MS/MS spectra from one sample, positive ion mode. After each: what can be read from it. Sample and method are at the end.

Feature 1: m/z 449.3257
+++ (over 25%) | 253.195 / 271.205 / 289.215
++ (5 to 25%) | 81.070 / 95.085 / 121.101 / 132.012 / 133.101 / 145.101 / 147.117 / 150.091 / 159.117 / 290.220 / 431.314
Ion formula C27H45O5+; adduct and structure open. Likely class: Steroids and steroid derivatives. Retention time: 5.7 min.
Peak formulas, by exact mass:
  m/z 81.070 C6H9+
  m/z 95.085 C7H11+
  m/z 121.101 C9H13+
  m/z 133.101 C10H13+
  m/z 145.101 C11H13+
  m/z 147.117 C11H15+
  m/z 159.117 C12H15+
  m/z 271.205 C19H27O+
  m/z 289.215 C19H29O2+
  m/z 431.314 C27H43O4+ (H2O lost)

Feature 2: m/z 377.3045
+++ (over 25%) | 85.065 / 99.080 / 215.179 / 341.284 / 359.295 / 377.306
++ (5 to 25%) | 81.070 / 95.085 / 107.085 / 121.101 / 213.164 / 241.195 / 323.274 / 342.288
Ion formula C24H41O3+; adduct and structure open. Likely class: Steroids and steroid derivatives. Retention time: 5.6 min.
Peak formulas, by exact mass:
  m/z 81.070 C6H9+
  m/z 85.065 C5H9O+
  m/z 95.085 C7H11+
  m/z 99.080 C6H11O+
  m/z 107.085 C8H11+
  m/z 121.101 C9H13+
  m/z 215.179 C16H23+
  m/z 323.274 C24H35+ (3 H2O lost)
  m/z 341.284 C24H37O+ (2 H2O lost)
  m/z 359.295 C24H39O2+ (H2O lost)
  m/z 377.306 precursor

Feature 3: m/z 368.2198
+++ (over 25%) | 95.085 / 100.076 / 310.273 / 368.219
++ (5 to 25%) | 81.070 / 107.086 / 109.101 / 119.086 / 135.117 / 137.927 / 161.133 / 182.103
Ion formula C21H31NNaO3+; adduct and structure open. Another ion of the same compound would help confirm this. Retention time: 5.7 min.
Peak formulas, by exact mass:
  m/z 81.070 C6H9+
  m/z 95.085 C7H11+
  m/z 100.076 C5H10NO+
  m/z 107.086 C8H11+
  m/z 109.101 C8H13+
  m/z 119.086 C9H11+
  m/z 135.117 C10H15+
  m/z 161.133 C12H17+
  m/z 368.219 precursor

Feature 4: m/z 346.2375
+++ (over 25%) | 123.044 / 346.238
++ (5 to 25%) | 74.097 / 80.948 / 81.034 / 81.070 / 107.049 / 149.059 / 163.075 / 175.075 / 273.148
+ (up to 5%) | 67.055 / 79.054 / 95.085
Ion C21H32NO3+, likely [M+H]+ of C21H31NO3; structure open. Retention time: 5.7 min.
Peak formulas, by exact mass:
  m/z 67.055 C5H7+
  m/z 74.097 C4H12N+
  m/z 79.054 C6H7+
  m/z 81.034 C5H5O+
  m/z 81.070 C6H9+
  m/z 95.085 C7H11+
  m/z 107.049 C7H7O+
  m/z 123.044 C7H7O2+
  m/z 149.059 C9H9O2+
  m/z 163.075 C10H11O2+
  m/z 175.075 C11H11O2+
  m/z 273.148 C17H21O3+ (C4H11N lost)
  m/z 346.238 precursor
Chance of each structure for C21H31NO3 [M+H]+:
  CC(C)CNC(=O)C=CC=CCCCCCCc1ccc(O)c(O)c1 (in silico) (0.21)
  not listed (0.79)

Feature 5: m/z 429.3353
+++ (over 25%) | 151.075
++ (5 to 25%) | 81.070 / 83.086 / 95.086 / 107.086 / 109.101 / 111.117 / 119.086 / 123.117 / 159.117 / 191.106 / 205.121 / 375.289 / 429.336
Ion formula C28H45O3+; adduct and structure open. Likely class: Prenol lipids. Retention time: 5.7 min.
Peak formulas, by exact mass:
  m/z 81.070 C6H9+
  m/z 83.086 C6H11+
  m/z 95.086 C7H11+
  m/z 107.086 C8H11+
  m/z 109.101 C8H13+
  m/z 111.117 C8H15+
  m/z 119.086 C9H11+
  m/z 123.117 C9H15+
  m/z 151.075 C9H11O2+
  m/z 159.117 C12H15+
  m/z 191.106 C12H15O2+
  m/z 205.121 C13H17O2+
  m/z 375.289 C24H39O3+ (C4H6 lost)
  m/z 429.336 precursor
Chance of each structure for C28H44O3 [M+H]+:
  CC(C)=CCCC(C)=CCCC(C)=CCCC(C)(O)CCc1cc(O)c(C)c(C)c1O (0.06)
  CC(C)=CCCC(C)=CCCC(C)=CCCC(C)(O)CCc1c(C)c(O)cc(C)c1O (0.04)
  not listed (0.90)

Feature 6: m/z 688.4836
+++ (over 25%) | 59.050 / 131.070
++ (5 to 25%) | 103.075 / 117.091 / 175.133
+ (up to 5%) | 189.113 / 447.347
Ion C33H70NO13+, likely [M+NH4]+ of C33H66O13; structure open. Likely class: Organooxygen compounds. Retention time: 5.5 min.
Peak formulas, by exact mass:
  m/z 59.050 C3H7O+
  m/z 103.075 C5H11O2+
  m/z 117.091 C6H13O2+
  m/z 131.070 C6H11O3+
  m/z 175.133 C9H19O3+
  m/z 189.113 C9H17O4+
Chance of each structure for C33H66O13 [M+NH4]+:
  CC(O)COC(C)COC(C)COC(C)COC(C)COC(C)COC(C)COC(C)COC(C)COC(C)COC(C)C(=O)O (in silico) (0.10)
  CC(O)COC(C)COC(C)COC(C)COC(C)COC(C)COC(C)COC(C)COC(C)COC(C)COCCC(=O)O (0.08)
  not listed (0.82)

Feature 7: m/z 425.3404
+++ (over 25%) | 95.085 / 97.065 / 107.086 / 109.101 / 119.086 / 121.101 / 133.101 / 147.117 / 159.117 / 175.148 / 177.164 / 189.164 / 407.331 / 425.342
Ion formula C29H45O2+; adduct and structure open. Retention time: 5.7 min.
Peak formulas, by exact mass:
  m/z 95.085 C7H11+
  m/z 97.065 C6H9O+
  m/z 107.086 C8H11+
  m/z 109.101 C8H13+
  m/z 119.086 C9H11+
  m/z 121.101 C9H13+
  m/z 133.101 C10H13+
  m/z 147.117 C11H15+
  m/z 159.117 C12H15+
  m/z 175.148 C13H19+
  m/z 177.164 C13H21+
  m/z 189.164 C14H21+
  m/z 407.331 C29H43O+ (H2O lost)
  m/z 425.342 precursor

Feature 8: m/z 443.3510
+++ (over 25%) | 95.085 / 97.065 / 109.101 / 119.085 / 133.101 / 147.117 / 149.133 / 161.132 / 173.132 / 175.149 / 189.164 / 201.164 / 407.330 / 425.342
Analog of 22-Hydoxy-2-hopen-1-one (CC(C)(O)C1CCC2(C)C1CCC1(C)C2CCC2C3(C)C(=O)C=CC(C)(C)C3CCC21C); mass difference +1.9793, +O -CH2. So [M+H]+ of C29H46O3. The link is tentative. Retention time: 5.7 min.
Peak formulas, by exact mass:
  m/z 95.085 C7H11+
  m/z 97.065 C6H9O+
  m/z 109.101 C8H13+
  m/z 119.085 C9H11+
  m/z 133.101 C10H13+
  m/z 147.117 C11H15+
  m/z 149.133 C11H17+
  m/z 161.132 C12H17+
  m/z 173.132 C13H17+
  m/z 175.149 C13H19+
  m/z 189.164 C14H21+
  m/z 201.164 C15H21+
  m/z 407.330 C29H43O+ (2 H2O lost)
  m/z 425.342 C29H45O2+ (H2O lost)

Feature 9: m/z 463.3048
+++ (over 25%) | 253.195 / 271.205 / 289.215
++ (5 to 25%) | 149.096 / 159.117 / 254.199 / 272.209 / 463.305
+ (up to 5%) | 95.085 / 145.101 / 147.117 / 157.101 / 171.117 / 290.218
Ion C27H43O6+, likely [M+H]+ of C27H42O6; structure open. Retention time: 5.7 min.
Peak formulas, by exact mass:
  m/z 145.101 C11H13+
  m/z 149.096 C10H13O+
  m/z 159.117 C12H15+
  m/z 253.195 C19H25+
  m/z 271.205 C19H27O+
  m/z 289.215 C19H29O2+
  m/z 463.305 precursor

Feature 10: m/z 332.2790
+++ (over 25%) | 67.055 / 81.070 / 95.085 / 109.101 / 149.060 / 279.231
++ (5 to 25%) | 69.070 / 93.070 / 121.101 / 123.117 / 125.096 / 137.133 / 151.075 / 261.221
Ion C18H38NO4+, likely [M+NH4]+ of C18H34O4; structure open. Retention time: 5.6 min.
Peak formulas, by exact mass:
  m/z 67.055 C5H7+
  m/z 69.070 C5H9+
  m/z 81.070 C6H9+
  m/z 93.070 C7H9+
  m/z 95.085 C7H11+
  m/z 109.101 C8H13+
  m/z 121.101 C9H13+
  m/z 123.117 C9H15+
  m/z 125.096 C8H13O+
  m/z 137.133 C10H17+
  m/z 151.075 C9H11O2+
  m/z 261.221 C18H29O+ (H9NO3 lost)
  m/z 279.231 C18H31O2+ (2 H2O + NH3 lost)

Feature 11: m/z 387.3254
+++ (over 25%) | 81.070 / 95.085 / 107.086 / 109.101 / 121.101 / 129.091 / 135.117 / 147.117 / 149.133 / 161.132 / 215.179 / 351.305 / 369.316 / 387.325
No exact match. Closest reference: 24(S)-hydroxycholesterol, CC(C)C(O)CCC(C)C1CCC2C3CC=C4CC(O)CCC4(C)C3CCC12C ([M+H-H2O]+ 385.3465), shifted by +1.9793 (+O -CH2). That gives C26H43O2+. The link is tentative. Retention time: 5.6 min.
Peak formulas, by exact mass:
  m/z 81.070 C6H9+
  m/z 95.085 C7H11+
  m/z 107.086 C8H11+
  m/z 109.101 C8H13+
  m/z 121.101 C9H13+
  m/z 129.091 C7H13O2+
  m/z 135.117 C10H15+
  m/z 147.117 C11H15+
  m/z 149.133 C11H17+
  m/z 161.132 C12H17+
  m/z 215.179 C16H23+
  m/z 369.316 C26H41O+ (H2O lost)
  m/z 387.325 precursor

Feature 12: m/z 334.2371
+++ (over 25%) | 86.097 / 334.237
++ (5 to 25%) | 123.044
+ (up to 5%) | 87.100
Ion C20H32NO3+, likely [M+H]+ of C20H31NO3; structure open. Likely class: Piperidines. Retention time: 5.5 min.
Peak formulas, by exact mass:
  m/z 86.097 C5H12N+
  m/z 123.044 C7H7O2+
  m/z 334.237 precursor
Chance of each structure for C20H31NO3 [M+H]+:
  O=C(CCCCCCCCc1ccc(O)c(O)c1)N1CCCCC1 (in silico) (0.22)
  not listed (0.78)

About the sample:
Source: Homo sapiens
Mass spectrometer: Q Exactive
Treatment: stored dry (no buffer)
Method: C18 RP UHPLC positive, Q Exactive
Material: stool
Project: Neurogerm Core buffer-stored samples.
MassIVE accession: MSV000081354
